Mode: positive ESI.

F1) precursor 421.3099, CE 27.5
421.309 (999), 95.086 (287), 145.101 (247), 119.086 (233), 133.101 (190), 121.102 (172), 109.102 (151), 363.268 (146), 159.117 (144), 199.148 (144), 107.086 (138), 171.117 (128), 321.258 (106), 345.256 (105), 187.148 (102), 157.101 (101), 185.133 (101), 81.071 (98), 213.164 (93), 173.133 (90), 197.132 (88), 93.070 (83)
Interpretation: Composition C29H41O2+; not identified further. (p = 1.00).
Peaks: m/z 81.071 C6H9+; m/z 93.070 C7H9+; m/z 95.086 C7H11+; m/z 107.086 C8H11+; m/z 109.102 C8H13+; m/z 119.086 C9H11+; m/z 121.102 C9H13+; m/z 133.101 C10H13+; m/z 145.101 C11H13+; m/z 157.101 C12H13+; m/z 159.117 C12H15+; m/z 171.117 C13H15+; m/z 173.133 C13H17+; m/z 185.133 C14H17+; m/z 187.148 C14H19+; m/z 197.132 C15H17+; m/z 199.148 C15H19+; m/z 213.164 C16H21+; m/z 321.258 C24H33+ (loss of C5H8O2); m/z 363.268 C26H35O+ (loss of C3H6O); m/z 421.309 precursor

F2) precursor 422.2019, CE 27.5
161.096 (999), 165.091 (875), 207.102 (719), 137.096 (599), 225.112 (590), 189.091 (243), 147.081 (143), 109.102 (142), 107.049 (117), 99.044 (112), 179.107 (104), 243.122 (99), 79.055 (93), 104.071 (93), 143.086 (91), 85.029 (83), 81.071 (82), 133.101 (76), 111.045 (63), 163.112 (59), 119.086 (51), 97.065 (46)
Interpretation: Composition C18H32NO10+; not identified further. (p = 1.00).
Peaks: m/z 79.055 C6H7+; m/z 81.071 C6H9+; m/z 85.029 C4H5O2+; m/z 97.065 C6H9O+; m/z 99.044 C5H7O2+; m/z 107.049 C7H7O+; m/z 109.102 C8H13+; m/z 111.045 C6H7O2+; m/z 119.086 C9H11+; m/z 133.101 C10H13+; m/z 137.096 C9H13O+; m/z 143.086 C11H11+; m/z 147.081 C10H11O+; m/z 161.096 C11H13O+; m/z 163.112 C11H15O+; m/z 165.091 C10H13O2+; m/z 179.107 C11H15O2+; m/z 189.091 C12H13O2+; m/z 207.102 C12H15O3+; m/z 225.112 C12H17O4+ (loss of C6H15NO6); m/z 243.122 C12H19O5+ (loss of C6H13NO5)

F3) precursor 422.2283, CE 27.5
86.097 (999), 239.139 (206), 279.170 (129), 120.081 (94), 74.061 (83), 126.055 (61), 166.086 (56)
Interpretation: Level 3: related to the [M+H]+ ion of 2-[(2R)-2-[(2R)-2-formamido-4-(methylsulfanyl)butanamido]-4-methylpentanamido]-3-phenylpropanoic acid, CSCCC(NC=O)C(=O)NC(CC(C)C)C(=O)NC(Cc1ccccc1)C(=O)O, with +O -S (-15.9772 Da). Likely C21H31N3O6, observed as [M+H]+. The formula is firmer than the structure. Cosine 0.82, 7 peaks.
Peaks: m/z 86.097 C5H12N+; m/z 120.081 C8H10N+; m/z 166.086 C9H12NO2+; m/z 239.139 C12H19N2O3+ (loss of C9H13NO3); m/z 279.170 C15H23N2O3+ (loss of C6H9NO3)

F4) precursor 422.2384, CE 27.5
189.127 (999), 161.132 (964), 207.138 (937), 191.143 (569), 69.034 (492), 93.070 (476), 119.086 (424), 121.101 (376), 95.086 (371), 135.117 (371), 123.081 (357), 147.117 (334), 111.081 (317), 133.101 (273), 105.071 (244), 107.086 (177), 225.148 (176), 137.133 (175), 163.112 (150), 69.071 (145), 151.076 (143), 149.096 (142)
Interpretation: Ion C19H36NO9+, likely [M+NH4]+ of C19H32O9; structure open. (p = 0.99).
Peaks: m/z 69.034 C4H5O+; m/z 69.071 C5H9+; m/z 93.070 C7H9+; m/z 95.086 C7H11+; m/z 105.071 C8H9+; m/z 107.086 C8H11+; m/z 111.081 C7H11O+; m/z 119.086 C9H11+; m/z 121.101 C9H13+; m/z 123.081 C8H11O+; m/z 133.101 C10H13+; m/z 135.117 C10H15+; m/z 137.133 C10H17+; m/z 147.117 C11H15+; m/z 149.096 C10H13O+; m/z 151.076 C9H11O2+; m/z 161.132 C12H17+; m/z 163.112 C11H15O+; m/z 189.127 C13H17O+; m/z 191.143 C13H19O+; m/z 207.138 C13H19O2+; m/z 225.148 C13H21O3+ (loss of C6H15NO6)

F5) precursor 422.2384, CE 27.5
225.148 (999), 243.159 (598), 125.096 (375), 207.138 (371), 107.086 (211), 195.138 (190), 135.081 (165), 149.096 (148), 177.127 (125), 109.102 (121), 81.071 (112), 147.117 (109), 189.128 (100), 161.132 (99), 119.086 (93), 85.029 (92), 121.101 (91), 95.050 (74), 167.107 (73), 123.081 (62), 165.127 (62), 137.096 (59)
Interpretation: Ion C19H36NO9+, likely [M+NH4]+ of C19H32O9; structure open. (p = 0.99).
Peaks: m/z 81.071 C6H9+; m/z 85.029 C4H5O2+; m/z 95.050 C6H7O+; m/z 107.086 C8H11+; m/z 109.102 C8H13+; m/z 119.086 C9H11+; m/z 121.101 C9H13+; m/z 123.081 C8H11O+; m/z 125.096 C8H13O+; m/z 135.081 C9H11O+; m/z 137.096 C9H13O+; m/z 147.117 C11H15+; m/z 149.096 C10H13O+; m/z 161.132 C12H17+; m/z 165.127 C11H17O+; m/z 167.107 C10H15O2+; m/z 177.127 C12H17O+; m/z 189.128 C13H17O+; m/z 195.138 C12H19O2+; m/z 207.138 C13H19O2+; m/z 225.148 C13H21O3+ (loss of C6H15NO6); m/z 243.159 C13H23O4+ (loss of C6H13NO5)

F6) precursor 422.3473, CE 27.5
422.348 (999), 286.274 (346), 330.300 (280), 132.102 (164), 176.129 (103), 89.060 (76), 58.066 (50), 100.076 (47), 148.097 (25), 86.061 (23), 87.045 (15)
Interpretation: Composition C22H48NO6+; not identified further. (p = 0.97).
Peaks: m/z 58.066 C3H8N+; m/z 86.061 C4H8NO+; m/z 87.045 C4H7O2+; m/z 100.076 C5H10NO+; m/z 132.102 C6H14NO2+; m/z 148.097 C6H14NO3+; m/z 176.129 C8H18NO3+; m/z 286.274 C17H36NO2+ (loss of C5H12O4); m/z 330.300 C19H40NO3+ (loss of C3H8O3); m/z 422.348 precursor

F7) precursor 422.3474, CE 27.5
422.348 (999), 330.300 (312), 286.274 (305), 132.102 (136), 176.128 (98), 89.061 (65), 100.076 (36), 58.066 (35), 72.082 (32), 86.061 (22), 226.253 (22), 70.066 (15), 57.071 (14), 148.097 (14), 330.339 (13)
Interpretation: Composition C22H48NO6+; not identified further. (p = 0.97).
Peaks: m/z 57.071 C4H9+; m/z 58.066 C3H8N+; m/z 70.066 C4H8N+; m/z 72.082 C4H10N+; m/z 86.061 C4H8NO+; m/z 100.076 C5H10NO+; m/z 132.102 C6H14NO2+; m/z 148.097 C6H14NO3+; m/z 176.128 C8H18NO3+; m/z 226.253 C15H32N+ (loss of C7H16O6); m/z 286.274 C17H36NO2+ (loss of C5H12O4); m/z 330.300 C19H40NO3+ (loss of C3H8O3); m/z 422.348 precursor

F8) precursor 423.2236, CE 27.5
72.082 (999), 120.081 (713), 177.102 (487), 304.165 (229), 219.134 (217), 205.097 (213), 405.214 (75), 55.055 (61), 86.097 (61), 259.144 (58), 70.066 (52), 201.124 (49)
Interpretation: Ion C20H31N4O6+, likely [M+H]+ of C20H30N4O6; structure open. (p = 0.99).
Candidates for C20H30N4O6 [M+H]+, with the chance of each: CC(C)C(NC(=O)C(Cc1ccccc1)NC(=O)CN)C(=O)NC(C(=O)O)C(C)O (in silico) 0.13; other 0.87
Peaks: m/z 55.055 C4H7+; m/z 70.066 C4H8N+; m/z 72.082 C4H10N+; m/z 86.097 C5H12N+; m/z 120.081 C8H10N+; m/z 177.102 C10H13N2O+; m/z 201.124 C9H17N2O3+; m/z 205.097 C11H13N2O2+; m/z 219.134 C9H19N2O4+; m/z 259.144 C15H19N2O2+ (loss of C5H12N2O4); m/z 304.165 C16H22N3O3+ (loss of C4H9NO3); m/z 405.214 C20H29N4O5+ (loss of H2O)

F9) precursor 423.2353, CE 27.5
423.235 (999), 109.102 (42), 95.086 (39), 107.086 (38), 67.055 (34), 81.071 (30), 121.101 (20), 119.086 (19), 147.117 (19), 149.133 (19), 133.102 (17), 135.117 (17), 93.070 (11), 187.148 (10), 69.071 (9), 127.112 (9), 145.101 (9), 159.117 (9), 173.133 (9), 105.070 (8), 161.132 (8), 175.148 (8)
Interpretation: Ion C21H36NaO7+, likely [M+Na]+ of C21H36O7; structure open. (p = 0.96).
Peaks: m/z 67.055 C5H7+; m/z 69.071 C5H9+; m/z 81.071 C6H9+; m/z 93.070 C7H9+; m/z 95.086 C7H11+; m/z 105.070 C8H9+; m/z 107.086 C8H11+; m/z 109.102 C8H13+; m/z 119.086 C9H11+; m/z 121.101 C9H13+; m/z 127.112 C8H15O+; m/z 133.102 C10H13+; m/z 135.117 C10H15+; m/z 145.101 C11H13+; m/z 147.117 C11H15+; m/z 149.133 C11H17+; m/z 159.117 C12H15+; m/z 161.132 C12H17+; m/z 173.133 C13H17+; m/z 175.148 C13H19+; m/z 187.148 C14H19+; m/z 423.235 precursor

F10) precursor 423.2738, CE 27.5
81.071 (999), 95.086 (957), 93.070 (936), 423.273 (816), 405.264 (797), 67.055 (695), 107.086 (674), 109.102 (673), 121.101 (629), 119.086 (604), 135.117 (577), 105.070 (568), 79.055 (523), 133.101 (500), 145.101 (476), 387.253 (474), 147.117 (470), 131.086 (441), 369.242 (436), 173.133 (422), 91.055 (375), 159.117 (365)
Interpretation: Composition C24H39O6+; not identified further. (p = 0.99).
Peaks: m/z 67.055 C5H7+; m/z 79.055 C6H7+; m/z 81.071 C6H9+; m/z 91.055 C7H7+; m/z 93.070 C7H9+; m/z 95.086 C7H11+; m/z 105.070 C8H9+; m/z 107.086 C8H11+; m/z 109.102 C8H13+; m/z 119.086 C9H11+; m/z 121.101 C9H13+; m/z 131.086 C10H11+; m/z 133.101 C10H13+; m/z 135.117 C10H15+; m/z 145.101 C11H13+; m/z 147.117 C11H15+; m/z 159.117 C12H15+; m/z 173.133 C13H17+; m/z 369.242 C24H33O3+ (loss of 3 H2O); m/z 387.253 C24H35O4+ (loss of 2 H2O); m/z 405.264 C24H37O5+ (loss of H2O); m/z 423.273 precursor

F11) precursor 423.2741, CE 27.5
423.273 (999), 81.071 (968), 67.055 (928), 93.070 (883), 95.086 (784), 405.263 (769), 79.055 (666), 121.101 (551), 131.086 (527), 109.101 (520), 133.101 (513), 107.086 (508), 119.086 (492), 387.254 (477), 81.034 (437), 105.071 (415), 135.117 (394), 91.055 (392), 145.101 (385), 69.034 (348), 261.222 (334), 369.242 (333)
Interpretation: Composition C24H39O6+; not identified further. (p = 0.99).
Peaks: m/z 67.055 C5H7+; m/z 69.034 C4H5O+; m/z 79.055 C6H7+; m/z 81.034 C5H5O+; m/z 81.071 C6H9+; m/z 91.055 C7H7+; m/z 93.070 C7H9+; m/z 95.086 C7H11+; m/z 105.071 C8H9+; m/z 107.086 C8H11+; m/z 109.101 C8H13+; m/z 119.086 C9H11+; m/z 121.101 C9H13+; m/z 131.086 C10H11+; m/z 133.101 C10H13+; m/z 135.117 C10H15+; m/z 145.101 C11H13+; m/z 261.222 C18H29O+ (loss of C6H10O5); m/z 369.242 C24H33O3+ (loss of 3 H2O); m/z 387.254 C24H35O4+ (loss of 2 H2O); m/z 405.263 C24H37O5+ (loss of H2O); m/z 423.273 precursor

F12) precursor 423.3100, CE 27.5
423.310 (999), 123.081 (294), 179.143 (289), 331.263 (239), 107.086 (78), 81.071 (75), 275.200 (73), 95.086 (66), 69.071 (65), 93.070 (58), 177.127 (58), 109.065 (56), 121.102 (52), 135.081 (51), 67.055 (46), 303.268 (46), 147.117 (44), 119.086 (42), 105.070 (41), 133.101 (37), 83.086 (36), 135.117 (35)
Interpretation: Ion C25H43O5+, likely [M+H]+ of C25H42O5; structure open. (p = 0.83).
Candidates for C25H42O5 [M+H]+, with the chance of each: CCCCCc1oc(C=CCCCCCCCCC(=O)OCC(O)CO)c(C)c1C (in silico) 0.16; other 0.84
Peaks: m/z 67.055 C5H7+; m/z 69.071 C5H9+; m/z 81.071 C6H9+; m/z 83.086 C6H11+; m/z 93.070 C7H9+; m/z 95.086 C7H11+; m/z 105.070 C8H9+; m/z 107.086 C8H11+; m/z 109.065 C7H9O+; m/z 119.086 C9H11+; m/z 121.102 C9H13+; m/z 123.081 C8H11O+; m/z 133.101 C10H13+; m/z 135.081 C9H11O+; m/z 135.117 C10H15+; m/z 147.117 C11H15+; m/z 177.127 C12H17O+; m/z 179.143 C12H19O+; m/z 275.200 C18H27O2+ (loss of C7H16O3); m/z 303.268 C21H35O+ (loss of C4H8O4); m/z 331.263 C22H35O2+ (loss of C3H8O3); m/z 423.310 precursor

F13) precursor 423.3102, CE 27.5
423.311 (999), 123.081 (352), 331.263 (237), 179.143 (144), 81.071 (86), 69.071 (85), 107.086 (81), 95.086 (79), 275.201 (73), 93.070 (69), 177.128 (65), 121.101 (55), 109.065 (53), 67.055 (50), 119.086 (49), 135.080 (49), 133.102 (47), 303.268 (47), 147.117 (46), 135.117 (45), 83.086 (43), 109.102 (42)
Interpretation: Ion C25H43O5+, likely [M+H]+ of C25H42O5; structure open. (p = 0.82).
Candidates for C25H42O5 [M+H]+, with the chance of each: CCCCCc1oc(C=CCCCCCCCCC(=O)OCC(O)CO)c(C)c1C (in silico) 0.16; other 0.84
Peaks: m/z 67.055 C5H7+; m/z 69.071 C5H9+; m/z 81.071 C6H9+; m/z 83.086 C6H11+; m/z 93.070 C7H9+; m/z 95.086 C7H11+; m/z 107.086 C8H11+; m/z 109.065 C7H9O+; m/z 109.102 C8H13+; m/z 119.086 C9H11+; m/z 121.101 C9H13+; m/z 123.081 C8H11O+; m/z 133.102 C10H13+; m/z 135.080 C9H11O+; m/z 135.117 C10H15+; m/z 147.117 C11H15+; m/z 177.128 C12H17O+; m/z 179.143 C12H19O+; m/z 275.201 C18H27O2+ (loss of C7H16O3); m/z 303.268 C21H35O+ (loss of C4H8O4); m/z 331.263 C22H35O2+ (loss of C3H8O3); m/z 423.311 precursor

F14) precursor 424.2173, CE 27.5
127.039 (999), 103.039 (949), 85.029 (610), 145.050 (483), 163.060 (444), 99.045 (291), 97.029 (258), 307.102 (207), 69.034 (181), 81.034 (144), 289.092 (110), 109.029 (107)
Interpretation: Ion C18H34NO10+, likely [M+NH4]+ of C18H30O10; structure open. (p = 0.99).
Candidates for C18H30O10 [M+NH4]+, with the chance of each: CCC=CCCOC1OC(COC(=O)CC(C)(O)CC(=O)O)C(O)C(O)C1O (in silico) 0.16; other 0.84
Peaks: m/z 69.034 C4H5O+; m/z 81.034 C5H5O+; m/z 85.029 C4H5O2+; m/z 97.029 C5H5O2+; m/z 99.045 C5H7O2+; m/z 103.039 C4H7O3+; m/z 109.029 C6H5O2+; m/z 127.039 C6H7O3+; m/z 145.050 C6H9O4+; m/z 163.060 C6H11O5+; m/z 307.102 C12H19O9+ (loss of C6H15NO)

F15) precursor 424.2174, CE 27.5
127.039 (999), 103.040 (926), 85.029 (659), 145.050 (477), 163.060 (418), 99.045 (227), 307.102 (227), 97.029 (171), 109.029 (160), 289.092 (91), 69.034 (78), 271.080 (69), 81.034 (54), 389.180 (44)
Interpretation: Ion C18H34NO10+, likely [M+NH4]+ of C18H30O10; structure open. (p = 0.99).
Candidates for C18H30O10 [M+NH4]+, with the chance of each: CCC=CCCOC1OC(COC(=O)CC(C)(O)CC(=O)O)C(O)C(O)C1O (in silico) 0.16; other 0.84
Peaks: m/z 69.034 C4H5O+; m/z 81.034 C5H5O+; m/z 85.029 C4H5O2+; m/z 97.029 C5H5O2+; m/z 99.045 C5H7O2+; m/z 103.040 C4H7O3+; m/z 109.029 C6H5O2+; m/z 127.039 C6H7O3+; m/z 145.050 C6H9O4+; m/z 163.060 C6H11O5+; m/z 307.102 C12H19O9+ (loss of C6H15NO)

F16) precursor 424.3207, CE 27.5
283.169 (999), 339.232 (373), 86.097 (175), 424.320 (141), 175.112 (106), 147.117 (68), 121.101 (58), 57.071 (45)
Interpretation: Composition C28H42NO2+; not identified further. (p = 0.99).
Peaks: m/z 57.071 C4H9+; m/z 86.097 C5H12N+; m/z 121.101 C9H13+; m/z 147.117 C11H15+; m/z 175.112 C12H15O+; m/z 283.169 C19H23O2+ (loss of C9H19N); m/z 339.232 C23H31O2+ (loss of C5H11N); m/z 424.320 precursor

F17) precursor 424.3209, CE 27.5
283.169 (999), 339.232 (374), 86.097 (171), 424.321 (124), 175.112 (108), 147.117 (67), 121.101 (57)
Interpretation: Composition C28H42NO2+; not identified further. (p = 0.99).
Peaks: m/z 86.097 C5H12N+; m/z 121.101 C9H13+; m/z 147.117 C11H15+; m/z 175.112 C12H15O+; m/z 283.169 C19H23O2+ (loss of C9H19N); m/z 339.232 C23H31O2+ (loss of C5H11N); m/z 424.321 precursor

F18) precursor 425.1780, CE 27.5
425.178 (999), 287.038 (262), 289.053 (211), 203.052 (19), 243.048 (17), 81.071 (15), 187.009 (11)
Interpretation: Ion C19H30NaO9+, likely [M+Na]+ of C19H30O9; structure open. (p = 0.97).
Candidates for C19H30O9 [M+Na]+, with the chance of each: C=CC(C)(CCC=C(C)C)OC1OC(COC(=O)CC(=O)O)C(O)C(O)C1O 0.49; CC(C)=CCCC(C)=CCOC1OC(COC(=O)CC(=O)O)C(O)C(O)C1O 0.18; other 0.33
Peaks: m/z 81.071 C6H9+; m/z 187.009 C3H7O9+; m/z 203.052 C6H12NaO6+; m/z 243.048 C8H12NaO7+ (loss of C11H18O2); m/z 287.038 C9H12NaO9+ (loss of C10H18); m/z 289.053 C9H14NaO9+ (loss of C10H16); m/z 425.178 precursor

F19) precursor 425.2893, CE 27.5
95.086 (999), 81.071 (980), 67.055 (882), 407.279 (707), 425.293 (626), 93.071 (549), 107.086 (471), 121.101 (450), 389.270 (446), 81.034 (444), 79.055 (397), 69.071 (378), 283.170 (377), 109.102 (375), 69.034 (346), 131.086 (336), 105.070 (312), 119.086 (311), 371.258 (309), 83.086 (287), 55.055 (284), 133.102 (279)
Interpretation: Composition C24H41O6+; not identified further. (p = 1.00).
Peaks: m/z 55.055 C4H7+; m/z 67.055 C5H7+; m/z 69.034 C4H5O+; m/z 69.071 C5H9+; m/z 79.055 C6H7+; m/z 81.034 C5H5O+; m/z 81.071 C6H9+; m/z 83.086 C6H11+; m/z 93.071 C7H9+; m/z 95.086 C7H11+; m/z 105.070 C8H9+; m/z 107.086 C8H11+; m/z 109.102 C8H13+; m/z 119.086 C9H11+; m/z 121.101 C9H13+; m/z 131.086 C10H11+; m/z 133.102 C10H13+; m/z 371.258 C24H35O3+ (loss of 3 H2O); m/z 389.270 C24H37O4+ (loss of 2 H2O); m/z 407.279 C24H39O5+ (loss of H2O); m/z 425.293 precursor

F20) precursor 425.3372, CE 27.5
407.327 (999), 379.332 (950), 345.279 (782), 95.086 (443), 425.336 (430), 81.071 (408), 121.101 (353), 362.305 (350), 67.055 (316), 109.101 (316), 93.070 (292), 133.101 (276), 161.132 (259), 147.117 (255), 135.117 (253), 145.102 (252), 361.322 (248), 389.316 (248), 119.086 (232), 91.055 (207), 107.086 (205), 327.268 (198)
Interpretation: Level 4: C24H44N2O4 | [M+H]+.
Peaks: m/z 67.055 C5H7+; m/z 81.071 C6H9+; m/z 91.055 C7H7+; m/z 93.070 C7H9+; m/z 95.086 C7H11+; m/z 107.086 C8H11+; m/z 109.101 C8H13+; m/z 119.086 C9H11+; m/z 121.101 C9H13+; m/z 133.101 C10H13+; m/z 135.117 C10H15+; m/z 145.102 C11H13+; m/z 147.117 C11H15+; m/z 161.132 C12H17+; m/z 327.268 C23H35O+ (loss of CH10N2O3); m/z 345.279 C23H37O2+ (loss of CH8N2O2); m/z 361.322 C23H41N2O+ (loss of CH2O2 + H2O); m/z 362.305 C23H40NO2+ (loss of CH5NO2); m/z 379.332 C23H43N2O2+ (loss of CH2O2); m/z 389.316 C24H41N2O2+ (loss of 2 H2O); m/z 407.327 C24H43N2O3+ (loss of H2O); m/z 425.336 precursor

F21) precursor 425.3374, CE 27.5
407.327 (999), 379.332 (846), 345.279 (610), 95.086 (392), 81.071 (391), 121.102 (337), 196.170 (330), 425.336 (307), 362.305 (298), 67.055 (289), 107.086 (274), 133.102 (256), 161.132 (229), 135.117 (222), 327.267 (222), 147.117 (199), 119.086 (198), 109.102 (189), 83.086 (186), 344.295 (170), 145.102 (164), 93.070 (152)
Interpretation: Ion C24H45N2O4+; neutral C24H44N2O4, RDBE 4; structure open.
Peaks: m/z 67.055 C5H7+; m/z 81.071 C6H9+; m/z 83.086 C6H11+; m/z 93.070 C7H9+; m/z 95.086 C7H11+; m/z 107.086 C8H11+; m/z 109.102 C8H13+; m/z 119.086 C9H11+; m/z 121.102 C9H13+; m/z 133.102 C10H13+; m/z 135.117 C10H15+; m/z 145.102 C11H13+; m/z 147.117 C11H15+; m/z 161.132 C12H17+; m/z 196.170 C12H22NO+; m/z 344.295 C23H38NO+ (loss of CH7NO3); m/z 345.279 C23H37O2+ (loss of CH8N2O2); m/z 362.305 C23H40NO2+ (loss of CH5NO2); m/z 379.332 C23H43N2O2+ (loss of CH2O2); m/z 407.327 C24H43N2O3+ (loss of H2O); m/z 425.336 precursor

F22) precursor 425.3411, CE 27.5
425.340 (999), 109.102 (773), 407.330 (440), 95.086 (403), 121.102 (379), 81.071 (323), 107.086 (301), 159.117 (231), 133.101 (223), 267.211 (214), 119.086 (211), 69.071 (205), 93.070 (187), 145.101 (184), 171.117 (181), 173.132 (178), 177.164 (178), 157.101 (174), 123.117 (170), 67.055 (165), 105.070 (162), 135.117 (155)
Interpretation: Composition C29H45O2+; not identified further. Class: Steroids and steroid derivatives. (p = 0.99).
Peaks: m/z 67.055 C5H7+; m/z 69.071 C5H9+; m/z 81.071 C6H9+; m/z 93.070 C7H9+; m/z 95.086 C7H11+; m/z 105.070 C8H9+; m/z 107.086 C8H11+; m/z 109.102 C8H13+; m/z 119.086 C9H11+; m/z 121.102 C9H13+; m/z 123.117 C9H15+; m/z 133.101 C10H13+; m/z 135.117 C10H15+; m/z 145.101 C11H13+; m/z 157.101 C12H13+; m/z 159.117 C12H15+; m/z 171.117 C13H15+; m/z 173.132 C13H17+; m/z 177.164 C13H21+; m/z 267.211 C20H27+ (loss of C9H18O2); m/z 425.340 precursor

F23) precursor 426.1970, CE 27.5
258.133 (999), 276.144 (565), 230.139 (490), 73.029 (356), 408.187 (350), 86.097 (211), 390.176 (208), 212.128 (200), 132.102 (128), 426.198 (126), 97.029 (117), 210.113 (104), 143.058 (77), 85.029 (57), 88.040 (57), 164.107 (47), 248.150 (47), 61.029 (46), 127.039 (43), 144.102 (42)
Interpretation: Composition C17H32NO11+; not identified further. (p = 1.00).
Peaks: m/z 61.029 C2H5O2+; m/z 73.029 C3H5O2+; m/z 85.029 C4H5O2+; m/z 86.097 C5H12N+; m/z 88.040 C3H6NO2+; m/z 97.029 C5H5O2+; m/z 127.039 C6H7O3+; m/z 132.102 C6H14NO2+; m/z 144.102 C7H14NO2+; m/z 164.107 C10H14NO+; m/z 210.113 C11H16NO3+; m/z 212.128 C11H18NO3+; m/z 230.139 C11H20NO4+ (loss of C6H12O7); m/z 248.150 C11H22NO5+ (loss of C6H10O6); m/z 258.133 C12H20NO5+ (loss of C5H12O6); m/z 276.144 C12H22NO6+ (loss of C5H10O5); m/z 390.176 C17H28NO9+ (loss of 2 H2O); m/z 408.187 C17H30NO10+ (loss of H2O); m/z 426.198 precursor

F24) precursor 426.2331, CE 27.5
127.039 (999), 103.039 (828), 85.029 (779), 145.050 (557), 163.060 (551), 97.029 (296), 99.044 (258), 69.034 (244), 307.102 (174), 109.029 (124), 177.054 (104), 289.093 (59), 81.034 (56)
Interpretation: Ion C18H36NO10+, likely [M+NH4]+ of C18H32O10; structure open. Class: Saccharolipids. (p = 0.99).
Peaks: m/z 69.034 C4H5O+; m/z 81.034 C5H5O+; m/z 85.029 C4H5O2+; m/z 97.029 C5H5O2+; m/z 99.044 C5H7O2+; m/z 103.039 C4H7O3+; m/z 109.029 C6H5O2+; m/z 127.039 C6H7O3+; m/z 145.050 C6H9O4+; m/z 163.060 C6H11O5+; m/z 177.054 C10H9O3+

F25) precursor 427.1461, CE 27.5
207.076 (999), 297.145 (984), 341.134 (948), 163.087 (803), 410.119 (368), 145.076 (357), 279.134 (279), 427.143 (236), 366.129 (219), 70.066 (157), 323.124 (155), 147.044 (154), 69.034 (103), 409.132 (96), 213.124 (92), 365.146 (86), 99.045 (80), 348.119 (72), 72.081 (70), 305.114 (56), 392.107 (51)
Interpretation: Ion C17H23N4O9+; neutral C17H22N4O9, RDBE 9; structure open.
Peaks: m/z 69.034 C4H5O+; m/z 70.066 C4H8N+; m/z 72.081 C4H10N+; m/z 99.045 C5H7O2+; m/z 145.076 C9H9N2+; m/z 147.044 C9H7O2+; m/z 163.087 C9H11N2O+; m/z 207.076 C10H11N2O3+; m/z 213.124 C10H17N2O3+; m/z 279.134 C14H19N2O4+ (loss of C3H4N2O5); m/z 297.145 C14H21N2O5+ (loss of C3H2N2O4); m/z 305.114 C15H17N2O5+ (loss of C2H6N2O4); m/z 323.124 C15H19N2O6+ (loss of C2H4N2O3); m/z 341.134 C15H21N2O7+ (loss of C2H2N2O2); m/z 348.119 C16H18N3O6+ (loss of CH5NO3); m/z 365.146 C16H21N4O6+ (loss of CH2O3); m/z 366.129 C16H20N3O7+ (loss of CH3NO2); m/z 410.119 C17H20N3O9+ (loss of NH3); m/z 427.143 precursor

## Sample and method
Species named by the depositors: Astragalus membranaceus
Acquired on: Q Exactive
Study: Reference metabolome of Astragalus membranaceus, several tissues, redundant spectra removed
